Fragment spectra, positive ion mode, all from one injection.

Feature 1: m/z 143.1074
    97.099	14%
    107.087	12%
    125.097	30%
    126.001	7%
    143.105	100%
C8H15O2+; most likely C8H14O2 as [M+H]+. No structure assigned. (p = 0.94). RT 1.4 min.
Chance of each structure for C8H14O2 [M+H]+: gamma-Octanolactone, CCCCC1CCC(=O)O1: 24%; CCCC1CCCC(=O)O1: 6%; not listed: 70%
Peaks: m/z 143.105 precursor; m/z 125.097 C8H13O+ (H2O lost); m/z 107.087 C8H11+ (2 H2O lost)

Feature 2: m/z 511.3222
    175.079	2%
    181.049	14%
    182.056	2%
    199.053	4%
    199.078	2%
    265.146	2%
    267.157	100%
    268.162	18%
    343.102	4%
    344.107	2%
The ion is C26H48NaO8+. (p = 0.98). RT 2.9 min.
Peaks: m/z 181.049 C9H9O4+

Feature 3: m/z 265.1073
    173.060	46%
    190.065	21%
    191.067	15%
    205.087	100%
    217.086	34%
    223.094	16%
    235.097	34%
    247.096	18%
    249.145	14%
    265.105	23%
The ion is C14H17O5+. (p = 1.00). RT 3.1 min.
Peaks: m/z 265.105 precursor; m/z 247.096 C14H15O4+ (H2O lost); m/z 235.097 C13H15O4+ (CH2O lost); m/z 223.094 C12H15O4+ (C2H2O lost); m/z 217.086 C13H13O3+ (CH4O2 lost); m/z 205.087 C12H13O3+ (C2H4O2 lost); m/z 173.060 C11H9O2+ (C3H8O3 lost)

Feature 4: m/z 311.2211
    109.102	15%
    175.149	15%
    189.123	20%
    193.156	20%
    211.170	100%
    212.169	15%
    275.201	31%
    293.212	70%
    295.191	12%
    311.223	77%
The ion is C18H31O4+. (p = 0.99). RT 3.8 min.
Peaks: m/z 311.223 precursor; m/z 295.191 C17H27O4+ (CH4 lost); m/z 293.212 C18H29O3+ (H2O lost); m/z 275.201 C18H27O2+ (2 H2O lost); m/z 211.170 C13H23O2+; m/z 175.149 C13H19+; m/z 109.102 C8H13+

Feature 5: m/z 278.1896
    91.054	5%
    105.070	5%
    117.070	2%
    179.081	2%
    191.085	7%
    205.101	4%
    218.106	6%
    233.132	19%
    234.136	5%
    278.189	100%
The ion is C20H24N+. Likely class: Dibenzocycloheptenes. (p = 1.00). RT 4.1 min.
Peaks: m/z 278.189 precursor; m/z 233.132 C18H17+ (C2H7N lost); m/z 205.101 C16H13+ (C4H11N lost); m/z 191.085 C15H11+ (C5H13N lost); m/z 117.070 C9H9+; m/z 105.070 C8H9+; m/z 91.054 C7H7+

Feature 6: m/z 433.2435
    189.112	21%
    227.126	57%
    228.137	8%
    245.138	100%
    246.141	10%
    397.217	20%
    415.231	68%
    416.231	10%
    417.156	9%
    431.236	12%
Best ion formula, uncertain: C21H37O9+. RT 4.3 min.
Peaks: m/z 415.231 C21H35O8+ (H2O lost); m/z 245.138 C12H21O5+; m/z 227.126 C12H19O4+; m/z 189.112 C9H17O4+

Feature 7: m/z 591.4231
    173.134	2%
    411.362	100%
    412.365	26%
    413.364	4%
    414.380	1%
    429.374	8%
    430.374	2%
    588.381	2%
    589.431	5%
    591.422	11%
C35H59O7+; most likely C35H58O7 as [M+H]+. No structure assigned. (p = 0.95). RT 7.2 min.
Chance of each structure for C35H58O7 [M+H]+: CCC(CCC(C)C1CCC2C3C(=O)C=C4CC(OC5OC(CO)C(O)C(O)C5O)CCC4(C)C3CCC12C)C(C)C: 47%; not listed: 53%
Peaks: m/z 591.422 precursor; m/z 429.374 C29H49O2+; m/z 411.362 C29H47O+

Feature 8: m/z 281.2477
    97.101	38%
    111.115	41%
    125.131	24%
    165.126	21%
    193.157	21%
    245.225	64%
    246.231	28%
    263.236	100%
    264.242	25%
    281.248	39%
The ion is C18H33O2+. (p = 1.00). RT 7.3 min.
Peaks: m/z 281.248 precursor; m/z 263.236 C18H31O+ (H2O lost); m/z 245.225 C18H29+ (2 H2O lost); m/z 193.157 C13H21O+ (C5H12O lost); m/z 165.126 C11H17O+; m/z 125.131 C9H17+; m/z 97.101 C7H13+

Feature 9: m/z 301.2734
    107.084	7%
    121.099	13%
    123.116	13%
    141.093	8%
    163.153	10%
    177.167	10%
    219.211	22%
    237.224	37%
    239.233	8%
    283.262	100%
The ion is C18H37O3+. (p = 0.98). RT 7.3 min.
Chance of each structure for C18H36O3 [M+H]+: 2-hydroxyoctadecanoate, CCCCCCCCCCCCCCCCC(O)C(=O)O: 23%; 8-hydroxyoctadecanoic acid, CCCCCCCCCCC(O)CCCCCCC(=O)O: 7%; 7-hydroxyoctadecanoic acid, CCCCCCCCCCCC(O)CCCCCC(=O)O: 7%; 10(S)-Hydroxyoctadecanoic acid, CCCCCCCCC(O)CCCCCCCCC(=O)O: 7%; ethyl 11-hydroxyhexadecanoate, CCCCCC(O)CCCCCCCCCC(=O)OCC: 5%; not listed: 51%
Peaks: m/z 283.262 C18H35O2+ (H2O lost); m/z 219.211 C16H27+ (C2H10O3 lost); m/z 123.116 C9H15+; m/z 107.084 C8H11+

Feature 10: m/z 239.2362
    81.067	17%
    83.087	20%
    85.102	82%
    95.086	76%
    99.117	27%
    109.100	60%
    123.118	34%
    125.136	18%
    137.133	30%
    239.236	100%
The ion is C16H31O+. Likely class: Fatty Acyls. (p = 1.00). RT 7.7 min.
Peaks: m/z 239.236 precursor; m/z 137.133 C10H17+; m/z 109.100 C8H13+; m/z 99.117 C7H15+; m/z 95.086 C7H11+; m/z 85.102 C6H13+; m/z 83.087 C6H11+

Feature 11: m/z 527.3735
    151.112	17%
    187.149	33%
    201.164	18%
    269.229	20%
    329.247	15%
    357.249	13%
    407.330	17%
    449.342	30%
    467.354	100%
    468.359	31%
The ion is C33H51O5+. (p = 0.99). RT 8.0 min.
Chance of each structure for C33H50O5 [M+H]+: COC(=O)C12CCC3(C)C(=CCC4C5(C)CCC(=O)C(C)(C)C5CCC43C)C1CC(C)(C)C(OC(C)=O)C2: 6%; COC(=O)C12CCC(C)=C(C=CC34OC3(C)CCC3C(C)(C)C(OC(C)=O)CCC34C)C1CC(C)(C)CC2: 5%; not listed: 89%
Peaks: m/z 467.354 C31H47O3+ (C2H4O2 lost); m/z 449.342 C31H45O2+ (C2H6O3 lost); m/z 407.330 C29H43O+; m/z 329.247 C22H33O2+; m/z 201.164 C15H21+; m/z 187.149 C14H19+; m/z 151.112 C10H15O+

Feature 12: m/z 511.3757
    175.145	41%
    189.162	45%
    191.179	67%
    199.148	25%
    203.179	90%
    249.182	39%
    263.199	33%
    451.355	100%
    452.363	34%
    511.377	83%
The ion is C33H51O4+. Likely class: Prenol lipids. (p = 0.97). RT 8.1 min.
Peaks: m/z 511.377 precursor; m/z 451.355 C31H47O2+ (C2H4O2 lost); m/z 263.199 C17H27O2+; m/z 203.179 C15H23+; m/z 199.148 C15H19+; m/z 191.179 C14H23+; m/z 189.162 C14H21+

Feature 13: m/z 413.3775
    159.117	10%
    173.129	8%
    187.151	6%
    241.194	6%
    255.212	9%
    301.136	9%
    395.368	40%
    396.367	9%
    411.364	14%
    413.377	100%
The ion is C29H49O+. Likely class: Steroids and steroid derivatives. (p = 0.99). RT 8.5 min.
Peaks: m/z 413.377 precursor; m/z 395.368 C29H47+ (H2O lost); m/z 255.212 C19H27+; m/z 241.194 C18H25+; m/z 159.117 C12H15+

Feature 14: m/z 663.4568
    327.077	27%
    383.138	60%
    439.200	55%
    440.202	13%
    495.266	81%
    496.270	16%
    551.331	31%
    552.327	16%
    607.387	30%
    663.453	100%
[M+H]+ of C42H63O4P. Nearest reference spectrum Tris(2,4-di-tert-butylphenyl)phosphate, CC(C)(C)c1ccc(OP(=O)(Oc2ccc(C(C)(C)C)cc2C(C)(C)C)Oc2ccc(C(C)(C)C)cc2C(C)(C)C)c(C(C)(C)C)c1; the fit is partial, so an isomer is as likely. Belongs to Organic phosphoric acids and derivatives. RT 9.2 min.
Peaks: m/z 663.453 precursor; m/z 607.387 C38H56O4P+ (C4H8 lost); m/z 551.331 C34H48O4P+; m/z 495.266 C30H40O4P+; m/z 439.200 C26H32O4P+; m/z 383.138 C22H24O4P+; m/z 327.077 C18H16O4P+

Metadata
MS platform: maXis
Study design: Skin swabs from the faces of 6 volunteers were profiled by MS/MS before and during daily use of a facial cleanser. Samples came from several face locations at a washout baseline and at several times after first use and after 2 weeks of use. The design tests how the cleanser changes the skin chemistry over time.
Run type: blank
Dataset: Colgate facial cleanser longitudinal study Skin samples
